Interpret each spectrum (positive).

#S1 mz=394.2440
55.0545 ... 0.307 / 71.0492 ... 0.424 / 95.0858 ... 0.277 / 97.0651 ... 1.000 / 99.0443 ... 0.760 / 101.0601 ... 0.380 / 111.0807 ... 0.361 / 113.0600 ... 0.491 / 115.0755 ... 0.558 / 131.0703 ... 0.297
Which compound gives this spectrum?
Ion formula C18H36NO8+; adduct and structure open. This ion alone may not settle the call. RT 5.4 min.

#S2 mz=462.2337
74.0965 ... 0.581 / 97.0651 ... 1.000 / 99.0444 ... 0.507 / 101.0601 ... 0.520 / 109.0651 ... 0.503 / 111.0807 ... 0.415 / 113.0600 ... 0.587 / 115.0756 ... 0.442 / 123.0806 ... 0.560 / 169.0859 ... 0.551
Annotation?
Assigned ions: 113.0600 C6H9O2+, 97.0651 C6H9O+. Ion formula C21H36NO10+; adduct and structure open. RT 4.9 min.

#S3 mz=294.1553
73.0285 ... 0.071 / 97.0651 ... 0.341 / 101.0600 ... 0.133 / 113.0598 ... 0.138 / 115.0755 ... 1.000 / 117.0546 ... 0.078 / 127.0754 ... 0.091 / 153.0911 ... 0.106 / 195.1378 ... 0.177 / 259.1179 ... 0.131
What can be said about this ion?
Ion formula C12H24NO7+; adduct and structure open. This ion alone may not settle the call. RT 3.0 min.

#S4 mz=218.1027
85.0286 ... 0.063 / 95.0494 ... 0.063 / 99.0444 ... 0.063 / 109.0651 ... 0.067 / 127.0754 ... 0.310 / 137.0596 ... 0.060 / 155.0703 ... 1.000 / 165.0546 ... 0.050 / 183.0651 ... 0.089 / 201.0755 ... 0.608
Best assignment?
Fragments: 201.0755 C9H13O5+, 183.0651 C9H11O4+, 155.0703 C8H11O3+, 127.0754 C7H11O2+, 109.0651 C7H9O+, 85.0286 C4H5O2+. Likely formula C9H12O5 ([M+NH4]+, ion C9H16NO5+). RT 2.7 min.

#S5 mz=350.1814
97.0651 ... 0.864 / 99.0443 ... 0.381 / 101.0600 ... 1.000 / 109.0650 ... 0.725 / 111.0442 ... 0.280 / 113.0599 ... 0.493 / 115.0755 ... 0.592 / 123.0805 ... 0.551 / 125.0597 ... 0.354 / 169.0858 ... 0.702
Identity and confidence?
Main product ions: 169.0858 C9H13O3+, 115.0755 C6H11O2+, 113.0599 C6H9O2+, 109.0650 C7H9O+, 101.0600 C5H9O2+, 97.0651 C6H9O+. Likely formula C15H24O8 ([M+NH4]+, ion C15H28NO8+). RT 4.2 min.

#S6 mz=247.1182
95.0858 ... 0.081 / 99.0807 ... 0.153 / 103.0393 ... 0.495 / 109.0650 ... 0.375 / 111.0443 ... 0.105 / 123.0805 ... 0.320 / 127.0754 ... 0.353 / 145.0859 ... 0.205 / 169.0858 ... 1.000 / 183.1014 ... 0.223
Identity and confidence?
Fragments: 169.0858 C9H13O3+, 127.0754 C7H11O2+, 109.0650 C7H9O+, 103.0393 C4H7O3+. Likely formula C11H18O6 ([M+H]+, ion C11H19O6+). RT 2.8 min.

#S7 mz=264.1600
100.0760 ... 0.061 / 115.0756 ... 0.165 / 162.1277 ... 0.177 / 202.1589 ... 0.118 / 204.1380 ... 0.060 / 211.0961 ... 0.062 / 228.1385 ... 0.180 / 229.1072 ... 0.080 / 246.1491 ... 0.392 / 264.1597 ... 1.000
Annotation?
Fragments: 246.1491 C15H20NO2+, 228.1385 C15H18NO+, 202.1589 C14H20N+, 162.1277 C11H16N+, 115.0756 C6H11O2+, 100.0760 C5H10NO+. Ion formula probably C15H22NO3+. RT 2.3 min.

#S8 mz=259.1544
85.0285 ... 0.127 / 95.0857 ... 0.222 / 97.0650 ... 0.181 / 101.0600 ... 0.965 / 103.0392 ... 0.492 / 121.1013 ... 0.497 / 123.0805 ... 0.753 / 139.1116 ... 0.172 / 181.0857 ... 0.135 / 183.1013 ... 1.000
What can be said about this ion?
Peaks explained: 183.1013 C10H15O3+, 121.1013 C9H13+, 101.0600 C5H9O2+. Ion formula probably C13H23O5+. RT 3.4 min.

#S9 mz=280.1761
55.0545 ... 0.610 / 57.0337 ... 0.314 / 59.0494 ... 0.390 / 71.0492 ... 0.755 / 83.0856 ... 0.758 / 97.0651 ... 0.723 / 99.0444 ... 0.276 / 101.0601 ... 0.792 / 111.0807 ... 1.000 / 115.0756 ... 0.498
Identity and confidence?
Fragment formulas: 111.0807 C7H11O+, 101.0601 C5H9O2+, 83.0856 C6H11+. Likely formula C12H22O6 ([M+NH4]+, ion C12H26NO6+). RT 4.0 min.

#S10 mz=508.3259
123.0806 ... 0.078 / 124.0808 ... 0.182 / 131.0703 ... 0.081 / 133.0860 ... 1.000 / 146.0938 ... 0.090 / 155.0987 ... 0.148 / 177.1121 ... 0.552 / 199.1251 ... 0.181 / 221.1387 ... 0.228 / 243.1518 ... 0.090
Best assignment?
Unassigned. RT 4.4 min.

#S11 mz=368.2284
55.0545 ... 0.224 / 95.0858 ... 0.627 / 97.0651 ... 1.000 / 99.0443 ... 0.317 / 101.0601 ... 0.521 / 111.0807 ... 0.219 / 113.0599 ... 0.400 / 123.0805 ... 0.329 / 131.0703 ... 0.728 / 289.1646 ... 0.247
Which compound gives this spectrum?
Assigned ions: 131.0703 C6H11O3+, 113.0599 C6H9O2+, 101.0601 C5H9O2+, 99.0443 C5H7O2+, 97.0651 C6H9O+, 95.0858 C7H11+. Likely formula C16H30O8 ([M+NH4]+, ion C16H34NO8+). RT 4.3 min.

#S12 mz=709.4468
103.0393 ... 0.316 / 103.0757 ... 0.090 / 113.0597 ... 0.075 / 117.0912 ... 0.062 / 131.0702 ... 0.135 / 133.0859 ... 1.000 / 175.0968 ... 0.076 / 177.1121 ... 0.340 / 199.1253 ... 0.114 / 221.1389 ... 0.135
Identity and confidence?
Not annotated. RT 4.4 min.

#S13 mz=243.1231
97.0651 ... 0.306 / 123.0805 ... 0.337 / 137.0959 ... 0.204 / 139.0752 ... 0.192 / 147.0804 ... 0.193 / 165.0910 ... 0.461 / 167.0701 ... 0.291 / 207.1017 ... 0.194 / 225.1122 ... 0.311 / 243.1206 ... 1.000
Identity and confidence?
No confident match or formula. RT 3.1 min.

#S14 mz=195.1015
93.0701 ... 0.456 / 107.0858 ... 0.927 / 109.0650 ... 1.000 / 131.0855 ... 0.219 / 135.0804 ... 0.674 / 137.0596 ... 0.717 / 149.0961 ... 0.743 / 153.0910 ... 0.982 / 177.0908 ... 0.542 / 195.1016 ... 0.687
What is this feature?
Peaks explained: 153.0910 C9H13O2+, 149.0961 C10H13O+, 109.0650 C7H9O+, 107.0858 C8H11+. Ion formula C11H15O3+; adduct and structure open. RT 3.7 min.

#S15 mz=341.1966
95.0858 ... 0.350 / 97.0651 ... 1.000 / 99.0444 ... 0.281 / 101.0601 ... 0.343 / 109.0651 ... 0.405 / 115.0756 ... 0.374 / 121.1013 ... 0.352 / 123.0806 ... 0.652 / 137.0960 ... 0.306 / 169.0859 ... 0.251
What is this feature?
Main product ions: 109.0651 C7H9O+, 97.0651 C6H9O+. Ion formula probably C18H29O6+. RT 4.7 min.

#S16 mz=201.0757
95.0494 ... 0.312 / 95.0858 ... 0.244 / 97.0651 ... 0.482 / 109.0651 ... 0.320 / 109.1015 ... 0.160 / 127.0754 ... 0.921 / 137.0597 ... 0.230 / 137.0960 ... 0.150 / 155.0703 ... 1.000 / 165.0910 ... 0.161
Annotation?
Ion formula C9H13O5+; adduct and structure open. RT 2.7 min.

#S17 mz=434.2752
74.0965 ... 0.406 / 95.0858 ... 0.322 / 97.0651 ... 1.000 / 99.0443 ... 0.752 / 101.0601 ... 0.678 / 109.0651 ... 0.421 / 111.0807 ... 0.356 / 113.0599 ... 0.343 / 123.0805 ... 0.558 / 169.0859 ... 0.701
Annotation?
Main product ions: 169.0859 C9H13O3+, 111.0807 C7H11O+, 109.0651 C7H9O+, 101.0601 C5H9O2+, 99.0443 C5H7O2+, 97.0651 C6H9O+. Ion formula probably C21H40NO8+. RT 4.9 min.

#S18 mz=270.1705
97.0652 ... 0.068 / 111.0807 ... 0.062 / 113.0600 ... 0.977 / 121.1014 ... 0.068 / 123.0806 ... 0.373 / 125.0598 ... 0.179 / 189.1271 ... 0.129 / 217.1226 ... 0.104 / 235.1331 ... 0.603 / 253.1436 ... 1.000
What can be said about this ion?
Assigned ions: 253.1436 C14H21O4+, 235.1331 C14H19O3+, 217.1226 C14H17O2+, 189.1271 C13H17O+, 125.0598 C7H9O2+, 113.0600 C6H9O2+. Ion formula C14H24NO4+; adduct and structure open. RT 4.8 min.

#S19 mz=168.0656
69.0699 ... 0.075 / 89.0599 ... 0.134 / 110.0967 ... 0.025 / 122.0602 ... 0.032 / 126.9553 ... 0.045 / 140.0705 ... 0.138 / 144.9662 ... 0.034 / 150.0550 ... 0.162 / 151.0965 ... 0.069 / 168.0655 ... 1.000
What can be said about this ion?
Fragments: 150.0550 C8H8NO2+, 140.0705 C7H10NO2+, 69.0699 C5H9+. Ion formula C8H10NO3+; adduct and structure open. RT 1.4 min.

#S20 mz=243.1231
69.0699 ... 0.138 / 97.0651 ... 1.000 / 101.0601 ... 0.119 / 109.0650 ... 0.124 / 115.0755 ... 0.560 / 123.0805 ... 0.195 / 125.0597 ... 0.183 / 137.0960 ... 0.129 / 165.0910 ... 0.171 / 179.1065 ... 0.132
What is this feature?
Assigned ions: 115.0755 C6H11O2+, 97.0651 C6H9O+. Ion formula C12H19O5+; adduct and structure open. RT 3.5 min.

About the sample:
Source given for the study: Cyanobacteria
Mass spectrometer: Q Exactive
Preparation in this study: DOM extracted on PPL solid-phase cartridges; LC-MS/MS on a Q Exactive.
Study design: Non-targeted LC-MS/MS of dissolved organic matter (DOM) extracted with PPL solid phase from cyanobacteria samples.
Material: dissolved organic matter PPL extract
Extract: PPL solid phase extraction
Data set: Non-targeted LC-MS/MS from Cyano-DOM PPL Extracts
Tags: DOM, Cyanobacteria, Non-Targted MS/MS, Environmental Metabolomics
